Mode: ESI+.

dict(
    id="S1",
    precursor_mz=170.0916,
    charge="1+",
    ms2=[(52.9494,28),(56.0477,8),(66.0335,13,"C4H4N+"),(81.0452,21,"C4H5N2+ (loss of C3H7NO2)"),(83.0621,22),(93.9742,44),(94.0126,2),(95.0586,10),(96.0672,37),(97.0763,25,"C5H9N2+ (loss of C2H3NO2)"),(109.0759,68,"C6H9N2+ (loss of CH3NO2)"),(124.0868,100,"C6H10N3+ (loss of CH2O2)"),(153.0659,5,"C7H9N2O2+ (loss of NH3)"),(170.0891,21)]
)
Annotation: The ion is C7H12N3O2+. tR 43.8 min.

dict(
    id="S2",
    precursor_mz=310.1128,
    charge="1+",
    ms2=[(43.0540,35,"C3H7+"),(68.0478,35),(83.0837,40),(84.0434,28,"C4H6NO+"),(96.0593,30),(97.0648,37,"C6H9O+"),(98.0601,22,"C5H8NO+"),(130.0497,100,"C5H8NO3+"),(148.0606,31,"C5H10NO4+"),(160.0603,28,"C6H10NO4+"),(161.0699,29),(162.0546,28,"C9H8NO2+"),(226.0709,60,"C10H12NO5+ (loss of CH8O4)"),(264.1046,35),(265.2410,24),(274.0913,43,"C11H16NO7+ (loss of 2 H2O)"),(285.8995,46),(292.1008,59,"C11H18NO8+ (loss of H2O)")]
)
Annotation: The ion is C11H20NO9+. tR 45.7 min.

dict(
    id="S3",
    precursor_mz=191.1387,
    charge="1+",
    ms2=[(67.0541,11,"C5H7+"),(71.9256,4),(84.0811,100,"C5H10N+"),(95.0485,6,"C6H7O+ (loss of C2H12N2O2)"),(102.0903,3),(108.0544,13),(117.0674,6),(130.0864,14,"C6H12NO2+ (loss of C2H7NO)"),(131.0817,5,"C5H11N2O2+ (loss of C3H8O)"),(146.1179,5,"C7H16NO2+ (loss of CH3NO)"),(174.1023,2),(191.1353,5)]
)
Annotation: Likely formula C8H18N2O3 ([M+H]+, ion C8H19N2O3+). tR 46.4 min.
Structure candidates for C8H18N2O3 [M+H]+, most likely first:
  2-amino-6-(2-hydroxyethylamino)hexanoic acid, NC(CCCCNCCO)C(=O)O (0.22)
  C[N+](C)([O-])CCCCC(N)C(=O)O (in silico) (0.03)
  other (0.75)

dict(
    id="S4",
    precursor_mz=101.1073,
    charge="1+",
    ms2=[(41.0385,7,"C3H5+ (loss of C2H8N2)"),(42.0337,7,"C2H4N+ (loss of C3H9N)"),(44.0495,4),(55.0551,6,"C4H7+ (loss of CH6N2)"),(56.0498,82,"C3H6N+ (loss of C2H7N)"),(57.0716,7),(67.0550,10),(69.0575,8),(72.9366,6),(84.0808,100,"C5H10N+ (loss of NH3)"),(84.1128,3)]
)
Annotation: Likely formula C5H12N2 ([M+H]+, ion C5H13N2+). tR 47.6 min.
Structure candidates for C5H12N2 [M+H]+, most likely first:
  piperidin-3-amine, NC1CCCNC1 (0.12)
  piperidin-4-amine, NC1CCNCC1 (0.12)
  NCC1CCCN1 (0.11)
  other (0.65)

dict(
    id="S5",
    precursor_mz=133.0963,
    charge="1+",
    ms2=[(45.0342,25,"C2H5O+ (loss of C3H8N2O)"),(62.9283,5),(68.9336,12),(70.0656,100,"C4H8N+ (loss of CH5NO2)"),(116.0666,8)]
)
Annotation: Likely formula C5H12N2O2 ([M+H]+, ion C5H13N2O2+). Likely class: Carboxylic acids and derivatives. tR 48.9 min.
Structure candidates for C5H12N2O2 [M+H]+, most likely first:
  Ornithine, NCCCC(N)C(=O)O (0.39)
  other (0.61)

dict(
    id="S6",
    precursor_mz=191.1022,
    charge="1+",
    ms2=[(44.0492,10,"C2H6N+"),(56.0513,5),(58.0656,100,"C3H8N+"),(88.0741,13),(102.0542,12,"C4H8NO2+ (loss of C3H7NO2)"),(114.0528,14),(116.0685,8),(119.0862,12),(132.0646,10,"C5H10NO3+ (loss of C2H5NO)"),(191.1010,16,"C7H15N2O4+ precursor")]
)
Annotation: Likely formula C7H14N2O4 ([M+H]+, ion C7H15N2O4+). tR 58.1 min.

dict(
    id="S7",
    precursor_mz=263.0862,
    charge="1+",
    ms2=[(56.0498,19,"C3H6N+"),(69.0707,2),(102.0550,12,"C4H8NO2+"),(123.1161,3),(130.0493,100,"C5H8NO3+"),(130.0828,8),(131.0505,3),(134.0422,4),(219.0883,2),(235.0792,2)]
)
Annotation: Likely formula C9H14N2O7 ([M+H]+, ion C9H15N2O7+). tR 58.7 min.
Structure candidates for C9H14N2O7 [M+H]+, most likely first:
  O=CN(CCN(CC(=O)O)CC(=O)O)CC(=O)O (in silico) (0.21)
  other (0.79)

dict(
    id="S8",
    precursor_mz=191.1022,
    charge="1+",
    ms2=[(44.0503,15,"C2H6N+"),(56.0489,4),(58.0656,100,"C3H8N+"),(70.0651,15,"C4H8N+"),(79.0527,5),(102.0554,9,"C4H8NO2+ (loss of C3H7NO2)"),(105.9593,2),(109.0589,9),(116.0705,13,"C5H10NO2+ (loss of C2H5NO2)"),(132.0628,13)]
)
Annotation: Likely formula C7H14N2O4 ([M+H]+, ion C7H15N2O4+). tR 58.9 min.

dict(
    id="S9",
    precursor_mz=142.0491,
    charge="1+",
    ms2=[(54.0338,10,"C3H4N+ (loss of C3H4O3)"),(56.0502,100,"C3H6N+ (loss of C3H2O3)"),(58.0295,17,"C2H4NO+ (loss of C4H4O2)"),(60.0444,10,"C2H6NO+ (loss of C4H2O2)"),(70.0647,7,"C4H8N+ (loss of C2O3)"),(96.0432,63,"C5H6NO+ (loss of CH2O2)")]
)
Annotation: Likely formula C6H7NO3 ([M+H]+, ion C6H8NO3+). tR 60.0 min.

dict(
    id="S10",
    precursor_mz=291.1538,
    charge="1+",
    ms2=[(81.0336,15,"C5H5O+"),(84.0809,100,"C5H10N+"),(95.0484,6,"C6H7O+"),(96.0441,12,"C5H6NO+"),(98.0952,8),(110.0592,10,"C6H8NO+"),(126.0536,7),(128.0706,60,"C6H10NO2+"),(128.1087,6),(130.0495,7,"C5H8NO3+"),(130.0859,44,"C6H12NO2+"),(132.0633,11),(144.0672,6),(159.0762,12,"C6H11N2O3+"),(160.0597,12,"C6H10NO4+"),(180.1016,10,"C10H14NO2+"),(225.1220,39,"C11H17N2O3+ (loss of CH6O3)"),(255.1295,7)]
)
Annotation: The ion is C12H23N2O6+. tR 60.4 min.

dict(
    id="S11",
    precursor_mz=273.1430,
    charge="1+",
    ms2=[(56.0496,29,"C3H6N+"),(81.0334,18,"C5H5O+"),(82.0648,22,"C5H8N+"),(84.0806,100,"C5H10N+"),(85.0642,9,"C5H9O+"),(96.0442,48,"C5H6NO+"),(110.0608,9,"C6H8NO+"),(111.0421,10),(128.0704,88,"C6H10NO2+"),(130.0853,13,"C6H12NO2+"),(132.0791,10),(146.0938,9),(150.0916,9,"C9H12NO+"),(166.0859,9,"C9H12NO2+"),(180.0998,14),(208.0907,9),(225.1233,25,"C11H17N2O3+ (loss of CH4O2)"),(227.1351,10)]
)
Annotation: The ion is C12H21N2O5+. tR 60.4 min.

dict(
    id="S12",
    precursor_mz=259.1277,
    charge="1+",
    ms2=[(55.0558,15),(70.0653,100,"C4H8N+"),(72.0811,10,"C4H10N+"),(110.0605,10,"C6H8NO+"),(113.1068,5,"C6H13N2+"),(114.0546,13,"C5H8NO2+"),(116.0714,86,"C5H10NO2+"),(116.1104,2),(138.0909,18,"C8H12NO+"),(154.9181,3),(160.0763,3),(184.8591,6),(185.1244,4),(194.0703,5),(204.9055,9),(223.1094,6),(259.1269,8,"C11H19N2O5+ precursor")]
)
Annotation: Likely formula C11H18N2O5 ([M+H]+, ion C11H19N2O5+). tR 60.5 min.

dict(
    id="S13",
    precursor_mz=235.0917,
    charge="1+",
    ms2=[(56.0504,79,"C3H6N+"),(88.0394,14,"C3H6NO2+"),(90.0507,3),(96.0799,6,"C6H10N+"),(99.0117,7),(99.0923,6,"C5H11N2+"),(102.0546,100,"C4H8NO2+"),(116.0719,6),(124.0852,5),(130.0727,6),(132.0649,34,"C5H10NO3+"),(134.0430,7),(157.0966,4),(159.0793,3),(159.9926,3),(160.0603,27,"C6H10NO4+ (loss of C2H5NO2)"),(189.0871,5,"C7H13N2O4+ (loss of CH2O2)"),(235.0932,8,"C8H15N2O6+ precursor")]
)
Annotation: Likely formula C8H14N2O6 ([M+H]+, ion C8H15N2O6+). tR 61.3 min.
Structure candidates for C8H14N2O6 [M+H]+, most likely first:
  Ethylenediaminetriacetic acid, O=C(O)CNCCN(CC(=O)O)CC(=O)O (0.54)
  other (0.46)

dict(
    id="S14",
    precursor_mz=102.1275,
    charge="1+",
    ms2=[(41.0396,81,"C3H5+ (loss of C3H11N)"),(41.0628,3),(43.0558,43),(45.0358,10),(46.0630,16),(57.0706,5),(58.0654,59,"C3H8N+ (loss of C3H8)"),(59.0737,85),(60.0809,15),(72.0818,87,"C4H10N+ (loss of C2H6)"),(74.0975,100,"C4H12N+ (loss of C2H4)"),(102.1251,67)]
)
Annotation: [M+H]+ of C6H15N. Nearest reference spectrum hexylamine, CCCCCCN; the fit is partial, so an isomer is as likely. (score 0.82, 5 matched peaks). tR 64.6 min.

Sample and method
Organism or sample type: Homo sapiens
Mass spectrometer: 6545 Q-TOF LC/MS
Dose: 10 uL injection
Dataset: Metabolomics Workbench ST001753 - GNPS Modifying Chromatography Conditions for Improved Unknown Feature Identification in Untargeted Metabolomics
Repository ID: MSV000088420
